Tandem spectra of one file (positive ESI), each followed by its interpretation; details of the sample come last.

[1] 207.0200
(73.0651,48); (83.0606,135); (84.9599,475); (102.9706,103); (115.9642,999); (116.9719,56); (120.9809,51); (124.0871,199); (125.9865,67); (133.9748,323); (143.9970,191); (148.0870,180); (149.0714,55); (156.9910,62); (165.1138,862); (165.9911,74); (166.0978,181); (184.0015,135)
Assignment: Unassigned. Observed at 396 s.

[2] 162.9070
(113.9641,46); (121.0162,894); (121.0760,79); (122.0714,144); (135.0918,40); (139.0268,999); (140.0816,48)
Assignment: No annotation. Observed at 347 s.

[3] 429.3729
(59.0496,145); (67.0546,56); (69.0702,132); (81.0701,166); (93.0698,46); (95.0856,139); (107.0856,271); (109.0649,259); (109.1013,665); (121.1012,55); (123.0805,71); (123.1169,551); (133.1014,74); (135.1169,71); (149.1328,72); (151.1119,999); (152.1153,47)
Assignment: Ion formula C29H49O2+; adduct and structure open. Confidence 0.99. Observed at 356 s.
Fragment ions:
  m/z 151.1119 C10H15O+
  m/z 149.1328 C11H17+
  m/z 135.1169 C10H15+
  m/z 133.1014 C10H13+
  m/z 123.1169 C9H15+
  m/z 123.0805 C8H11O+
  m/z 121.1012 C9H13+
  m/z 109.1013 C8H13+
  m/z 109.0649 C7H9O+
  m/z 107.0856 C8H11+
  m/z 95.0856 C7H11+
  m/z 93.0698 C7H9+
  m/z 81.0701 C6H9+
  m/z 69.0702 C5H9+
  m/z 67.0546 C5H7+
  m/z 59.0496 C3H7O+

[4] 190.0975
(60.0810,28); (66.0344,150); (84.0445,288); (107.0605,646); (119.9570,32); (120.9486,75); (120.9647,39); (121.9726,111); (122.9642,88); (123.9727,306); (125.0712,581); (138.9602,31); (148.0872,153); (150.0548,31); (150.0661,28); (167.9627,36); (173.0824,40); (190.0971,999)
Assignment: C10H12N3O+; most likely C10H11N3O as [M+H]+. No structure assigned. Confidence 0.92. Observed at 387 s.
Ranked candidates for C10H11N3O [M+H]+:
  0.20 Cc1cc(C)n2c(=O)cc(C)nc2n1 (in silico)
  0.80 something else
Fragment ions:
  m/z 190.0971 C10H12N3O+ precursor
  m/z 150.0661 C7H8N3O+ loss of C3H4
  m/z 148.0872 C8H10N3+ loss of C2H2O
  m/z 125.0712 C6H9N2O+ loss of C4H3N
  m/z 107.0605 C6H7N2+ loss of C4H5NO
  m/z 84.0445 C4H6NO+ loss of C6H6N2
  m/z 66.0344 C4H4N+ loss of C6H8N2O

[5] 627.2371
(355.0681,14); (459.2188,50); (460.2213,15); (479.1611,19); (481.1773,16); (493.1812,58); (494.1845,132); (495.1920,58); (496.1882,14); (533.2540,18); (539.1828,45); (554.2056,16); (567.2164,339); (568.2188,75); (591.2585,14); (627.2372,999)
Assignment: Not annotated. Observed at 357 s.

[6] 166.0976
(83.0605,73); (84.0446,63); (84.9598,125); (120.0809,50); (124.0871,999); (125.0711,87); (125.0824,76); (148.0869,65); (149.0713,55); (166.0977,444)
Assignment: C8H12N3O+; most likely C8H11N3O as [M+H]+. No structure assigned. Confidence 0.87. Observed at 347 s.
Ranked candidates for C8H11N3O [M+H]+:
  0.09 N-(2,5-dimethylpyrimidin-4-yl)acetamide, CC(=O)Nc1nc(C)ncc1C (in silico)
  0.04 CC(=O)Nc1cnc(C)nc1C (in silico)
  0.04 CC(=O)Nc1nc(C)cnc1C (in silico)
  0.83 something else
Fragment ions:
  m/z 166.0977 C8H12N3O+ precursor
  m/z 149.0713 C8H9N2O+ loss of NH3
  m/z 148.0869 C8H10N3+ loss of H2O
  m/z 125.0711 C6H9N2O+ loss of C2H3N
  m/z 124.0871 C6H10N3+ loss of C2H2O
  m/z 84.0446 C4H6NO+ loss of C4H6N2
  m/z 83.0605 C4H7N2+ loss of C4H5NO

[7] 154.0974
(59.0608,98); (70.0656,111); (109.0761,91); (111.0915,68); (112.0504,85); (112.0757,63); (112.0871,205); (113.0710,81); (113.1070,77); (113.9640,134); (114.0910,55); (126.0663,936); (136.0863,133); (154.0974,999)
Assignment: C7H12N3O+; most likely C7H11N3O as [M+H]+. No structure assigned. Confidence 0.85. Observed at 357 s.
Ranked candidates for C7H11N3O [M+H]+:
  0.23 N-Acetylhistamine, CC(=O)NCCc1c[nH]cn1
  0.77 something else
Fragment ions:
  m/z 154.0974 C7H12N3O+ precursor
  m/z 136.0863 C7H10N3+ loss of H2O
  m/z 126.0663 C5H8N3O+ loss of C2H4
  m/z 114.0910 C6H12NO+ loss of CN2
  m/z 113.0710 C5H9N2O+ loss of C2H3N
  m/z 112.0871 C5H10N3+ loss of C2H2O
  m/z 112.0757 C6H10NO+ loss of CH2N2
  m/z 112.0504 C4H6N3O+ loss of C3H6
  m/z 111.0915 C6H11N2+ loss of HNCO
  m/z 109.0761 C6H9N2+ loss of CH3NO
  m/z 70.0656 C4H8N+ loss of C3H4N2O
  m/z 59.0608 C2H7N2+ loss of C5H5NO

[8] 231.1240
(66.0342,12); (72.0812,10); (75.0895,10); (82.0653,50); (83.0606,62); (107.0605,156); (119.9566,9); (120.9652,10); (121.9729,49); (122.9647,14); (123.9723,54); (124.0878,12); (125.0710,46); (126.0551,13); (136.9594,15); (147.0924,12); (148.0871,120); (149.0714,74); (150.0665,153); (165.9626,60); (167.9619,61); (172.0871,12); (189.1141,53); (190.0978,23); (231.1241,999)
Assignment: C12H15N4O+; most likely C12H14N4O as [M+H]+. No structure assigned. Confidence 0.95. Observed at 387 s.
Ranked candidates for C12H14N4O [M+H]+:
  0.06 Cc1cc(-n2c(C)nc(C)cc2=O)nc(C)n1 (in silico)
  0.04 Cc1cc(N2N=C(C3CC3)CC2=O)nc(C)n1
  0.90 something else
Fragment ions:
  m/z 231.1241 C12H15N4O+ precursor
  m/z 190.0978 C10H12N3O+ loss of C2H3N
  m/z 189.1141 C10H13N4+ loss of C2H2O
  m/z 172.0871 C10H10N3+ loss of C2H5NO
  m/z 150.0665 C7H8N3O+ loss of C5H7N
  m/z 149.0714 C8H9N2O+ loss of C4H6N2
  m/z 148.0871 C8H10N3+ loss of C4H5NO
  m/z 147.0924 C9H11N2+ loss of C3H4N2O
  m/z 125.0710 C6H9N2O+ loss of C6H6N2
  m/z 124.0878 C6H10N3+ loss of C6H5NO
  m/z 107.0605 C6H7N2+ loss of C6H8N2O
  m/z 83.0606 C4H7N2+ loss of C8H8N2O
  m/z 82.0653 C5H8N+ loss of C7H7N3O
  m/z 72.0812 C4H10N+ loss of C8H5N3O
  m/z 66.0342 C4H4N+ loss of C8H11N3O

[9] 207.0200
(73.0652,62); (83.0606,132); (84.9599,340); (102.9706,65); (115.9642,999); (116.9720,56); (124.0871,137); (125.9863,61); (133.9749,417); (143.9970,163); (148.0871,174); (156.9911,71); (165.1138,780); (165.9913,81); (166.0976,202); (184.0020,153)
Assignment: Unknown. Observed at 386 s.

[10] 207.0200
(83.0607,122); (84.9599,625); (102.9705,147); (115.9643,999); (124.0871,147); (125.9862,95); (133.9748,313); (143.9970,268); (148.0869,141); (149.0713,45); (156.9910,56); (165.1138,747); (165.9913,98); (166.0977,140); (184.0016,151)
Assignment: Not annotated. Observed at 406 s.

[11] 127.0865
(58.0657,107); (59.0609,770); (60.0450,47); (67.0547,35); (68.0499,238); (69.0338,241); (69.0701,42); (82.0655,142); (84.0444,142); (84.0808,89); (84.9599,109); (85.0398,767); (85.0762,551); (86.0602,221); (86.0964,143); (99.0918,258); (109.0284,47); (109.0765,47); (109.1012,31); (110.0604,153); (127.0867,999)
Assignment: C6H11N2O+; most likely C6H10N2O as [M+H]+. No structure assigned. Confidence 0.90. Observed at 345 s.
Ranked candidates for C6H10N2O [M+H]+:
  0.51 2,4-dimethyl-4,5-dihydro-1H-pyrimidin-6-one, CC1=NC(C)CC(=O)N1
  0.12 2,5-dimethyl-4,5-dihydro-1H-pyrimidin-6-one, CC1=NCC(C)C(=O)N1
  0.05 2-methyl-1,4,5,6-tetrahydro-1,3-diazepin-7-one, CC1=NCCCC(=O)N1
  0.32 something else
Fragment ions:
  m/z 127.0867 C6H11N2O+ precursor
  m/z 110.0604 C6H8NO+ loss of NH3
  m/z 109.0765 C6H9N2+ loss of H2O
  m/z 99.0918 C5H11N2+ loss of CO
  m/z 86.0602 C4H8NO+ loss of C2H3N
  m/z 85.0762 C4H9N2+ loss of C2H2O
  m/z 85.0398 C3H5N2O+ loss of C3H6
  m/z 84.0808 C5H10N+ loss of HNCO
  m/z 84.0444 C4H6NO+ loss of C2H5N
  m/z 82.0655 C5H8N+ loss of CH3NO
  m/z 69.0701 C5H9+ loss of CH2N2O
  m/z 69.0338 C4H5O+ loss of C2H6N2
  m/z 68.0499 C4H6N+ loss of C2H5NO
  m/z 67.0547 C5H7+ loss of CH4N2O
  m/z 60.0450 C2H6NO+ loss of C4H5N
  m/z 59.0609 C2H7N2+ loss of C4H4O
  m/z 58.0657 C3H8N+ loss of C3H3NO

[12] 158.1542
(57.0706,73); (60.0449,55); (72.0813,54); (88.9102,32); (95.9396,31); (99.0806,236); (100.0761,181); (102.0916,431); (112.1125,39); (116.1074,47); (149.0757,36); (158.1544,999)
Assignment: C9H20NO+; most likely C9H19NO as [M+H]+. No structure assigned. Confidence 0.92. Observed at 375 s.
Ranked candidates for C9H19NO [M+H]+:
  0.08 N,N-dibutylformamide, CCCCN(C=O)CCCC
  0.05 N-heptylacetamide, CCCCCCCNC(C)=O
  0.05 3-methyl-N-propylpentanamide, CCCNC(=O)CC(C)CC
  0.82 something else
Fragment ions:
  m/z 158.1544 C9H20NO+ precursor
  m/z 116.1074 C6H14NO+ loss of C3H6
  m/z 112.1125 C7H14N+ loss of C2H6O
  m/z 102.0916 C5H12NO+ loss of C4H8
  m/z 100.0761 C5H10NO+ loss of C4H10
  m/z 99.0806 C6H11O+ loss of C3H9N
  m/z 72.0813 C4H10N+ loss of C5H10O
  m/z 60.0449 C2H6NO+ loss of C7H14
  m/z 57.0706 C4H9+ loss of C5H11NO

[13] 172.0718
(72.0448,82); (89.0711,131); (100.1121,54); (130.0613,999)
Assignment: C6H10N3O3+; most likely C6H9N3O3 as [M+H]+. No structure assigned. Confidence 0.91. Observed at 388 s.
Ranked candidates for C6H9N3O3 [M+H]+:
  0.11 1-[2-(nitromethylidene)imidazolidin-1-yl]ethanone, CC(=O)N1CCNC1=C[N+](=O)[O-]
  0.89 something else
Fragment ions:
  m/z 130.0613 C4H8N3O2+ loss of C2H2O
  m/z 89.0711 C3H9N2O+ loss of C3HNO2
  m/z 72.0448 C3H6NO+ loss of C3H4N2O2

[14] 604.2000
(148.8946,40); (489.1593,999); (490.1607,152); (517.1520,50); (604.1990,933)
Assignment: Unassigned. Observed at 369 s.

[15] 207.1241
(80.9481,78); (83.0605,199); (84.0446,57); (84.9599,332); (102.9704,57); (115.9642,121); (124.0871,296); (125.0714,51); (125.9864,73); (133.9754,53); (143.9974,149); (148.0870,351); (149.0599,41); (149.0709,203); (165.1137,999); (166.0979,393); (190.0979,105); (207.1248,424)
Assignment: Ion formula C10H15N4O+; adduct and structure open. Confidence 0.96. Observed at 354 s.
Fragment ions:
  m/z 207.1248 C10H15N4O+ precursor
  m/z 190.0979 C10H12N3O+ loss of NH3
  m/z 166.0979 C8H12N3O+ loss of C2H3N
  m/z 165.1137 C8H13N4+ loss of C2H2O
  m/z 149.0709 C8H9N2O+ loss of C2H6N2
  m/z 148.0870 C8H10N3+ loss of C2H5NO
  m/z 125.0714 C6H9N2O+ loss of C4H6N2
  m/z 124.0871 C6H10N3+ loss of C4H5NO
  m/z 84.0446 C4H6NO+ loss of C6H9N3
  m/z 83.0605 C4H7N2+ loss of C6H8N2O

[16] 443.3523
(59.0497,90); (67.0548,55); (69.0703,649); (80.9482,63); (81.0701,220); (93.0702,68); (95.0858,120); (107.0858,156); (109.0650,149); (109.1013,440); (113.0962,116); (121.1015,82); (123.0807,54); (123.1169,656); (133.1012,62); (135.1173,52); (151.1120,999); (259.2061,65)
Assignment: Ion formula C29H47O3+; adduct and structure open. Class: Prenol lipids. Confidence 1.00. Observed at 359 s.
Fragment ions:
  m/z 259.2061 C18H27O+ loss of C11H20O2
  m/z 151.1120 C10H15O+
  m/z 135.1173 C10H15+
  m/z 133.1012 C10H13+
  m/z 123.1169 C9H15+
  m/z 123.0807 C8H11O+
  m/z 121.1015 C9H13+
  m/z 113.0962 C7H13O+
  m/z 109.1013 C8H13+
  m/z 109.0650 C7H9O+
  m/z 107.0858 C8H11+
  m/z 95.0858 C7H11+
  m/z 93.0702 C7H9+
  m/z 81.0701 C6H9+
  m/z 69.0703 C5H9+
  m/z 67.0548 C5H7+
  m/z 59.0497 C3H7O+

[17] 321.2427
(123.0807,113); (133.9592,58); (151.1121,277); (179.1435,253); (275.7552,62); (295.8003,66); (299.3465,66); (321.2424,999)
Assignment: Ion formula C20H33O3+; adduct and structure open. Confidence 0.99. Observed at 409 s.
Fragment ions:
  m/z 321.2424 C20H33O3+ precursor
  m/z 179.1435 C12H19O+ loss of C8H14O2
  m/z 151.1121 C10H15O+ loss of C10H18O2
  m/z 123.0807 C8H11O+ loss of C12H22O2

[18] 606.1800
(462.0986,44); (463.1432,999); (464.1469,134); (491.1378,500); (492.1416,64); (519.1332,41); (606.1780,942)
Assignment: No annotation. Observed at 346 s.

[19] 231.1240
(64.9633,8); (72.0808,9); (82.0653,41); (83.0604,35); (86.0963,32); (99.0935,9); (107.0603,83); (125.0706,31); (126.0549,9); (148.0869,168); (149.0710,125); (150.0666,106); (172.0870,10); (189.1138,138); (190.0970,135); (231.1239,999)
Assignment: Ion formula C12H15N4O+; adduct and structure open. Confidence 1.00. Observed at 344 s.
Fragment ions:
  m/z 231.1239 C12H15N4O+ precursor
  m/z 190.0970 C10H12N3O+ loss of C2H3N
  m/z 189.1138 C10H13N4+ loss of C2H2O
  m/z 172.0870 C10H10N3+ loss of C2H5NO
  m/z 150.0666 C7H8N3O+ loss of C5H7N
  m/z 149.0710 C8H9N2O+ loss of C4H6N2
  m/z 148.0869 C8H10N3+ loss of C4H5NO
  m/z 125.0706 C6H9N2O+ loss of C6H6N2
  m/z 107.0603 C6H7N2+ loss of C6H8N2O
  m/z 83.0604 C4H7N2+ loss of C8H8N2O
  m/z 82.0653 C5H8N+ loss of C7H7N3O
  m/z 72.0808 C4H10N+ loss of C8H5N3O

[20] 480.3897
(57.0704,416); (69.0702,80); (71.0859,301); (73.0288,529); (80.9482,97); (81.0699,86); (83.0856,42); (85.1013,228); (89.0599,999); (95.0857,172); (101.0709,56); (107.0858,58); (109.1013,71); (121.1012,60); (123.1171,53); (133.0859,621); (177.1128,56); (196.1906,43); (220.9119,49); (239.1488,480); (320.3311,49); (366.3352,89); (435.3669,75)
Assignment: C25H54NO7+; most likely C25H50O7 as [M+NH4]+. No structure assigned. Class: Carboxylic acids and derivatives. Confidence 0.92. Observed at 345 s.
Ranked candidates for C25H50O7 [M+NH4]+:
  0.11 CCCCCCCCCCCCCCOCCOCCOCCOCCOCCOC=O (in silico)
  0.05 CCCCCCCCCCCCCOCCOCCOCCOCCOCCOC(C)=O
  0.84 something else
Fragment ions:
  m/z 435.3669 C24H51O6+ loss of CH3NO
  m/z 366.3352 C23H44NO2+ loss of C2H10O5
  m/z 320.3311 C22H42N+ loss of C3H12O7
  m/z 239.1488 C10H23O6+
  m/z 123.1171 C9H15+
  m/z 121.1012 C9H13+
  m/z 109.1013 C8H13+
  m/z 107.0858 C8H11+
  m/z 95.0857 C7H11+
  m/z 85.1013 C6H13+
  m/z 83.0856 C6H11+
  m/z 81.0699 C6H9+
  m/z 73.0288 C3H5O2+
  m/z 71.0859 C5H11+
  m/z 69.0702 C5H9+
  m/z 57.0704 C4H9+

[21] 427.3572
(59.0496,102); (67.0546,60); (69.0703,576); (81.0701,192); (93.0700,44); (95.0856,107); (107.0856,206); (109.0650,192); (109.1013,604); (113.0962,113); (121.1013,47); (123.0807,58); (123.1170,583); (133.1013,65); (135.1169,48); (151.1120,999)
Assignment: Ion formula C29H47O2+; adduct and structure open. Class: Prenol lipids. Confidence 0.99. Observed at 359 s.
Fragment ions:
  m/z 151.1120 C10H15O+
  m/z 135.1169 C10H15+
  m/z 133.1013 C10H13+
  m/z 123.1170 C9H15+
  m/z 123.0807 C8H11O+
  m/z 121.1013 C9H13+
  m/z 113.0962 C7H13O+
  m/z 109.1013 C8H13+
  m/z 109.0650 C7H9O+
  m/z 107.0856 C8H11+
  m/z 95.0856 C7H11+
  m/z 93.0700 C7H9+
  m/z 81.0701 C6H9+
  m/z 69.0703 C5H9+
  m/z 67.0546 C5H7+
  m/z 59.0496 C3H7O+

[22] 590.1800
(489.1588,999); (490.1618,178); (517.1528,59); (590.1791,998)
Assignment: Not annotated. Observed at 345 s.

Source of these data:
Source given for the study: environmental samples
Instrument: Q Exactive
Study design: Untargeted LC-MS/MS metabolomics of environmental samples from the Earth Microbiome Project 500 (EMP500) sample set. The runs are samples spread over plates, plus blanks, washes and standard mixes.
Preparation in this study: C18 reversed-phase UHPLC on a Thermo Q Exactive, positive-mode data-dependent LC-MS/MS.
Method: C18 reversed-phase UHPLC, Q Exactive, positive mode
Title: EMP 500 Metabolomics
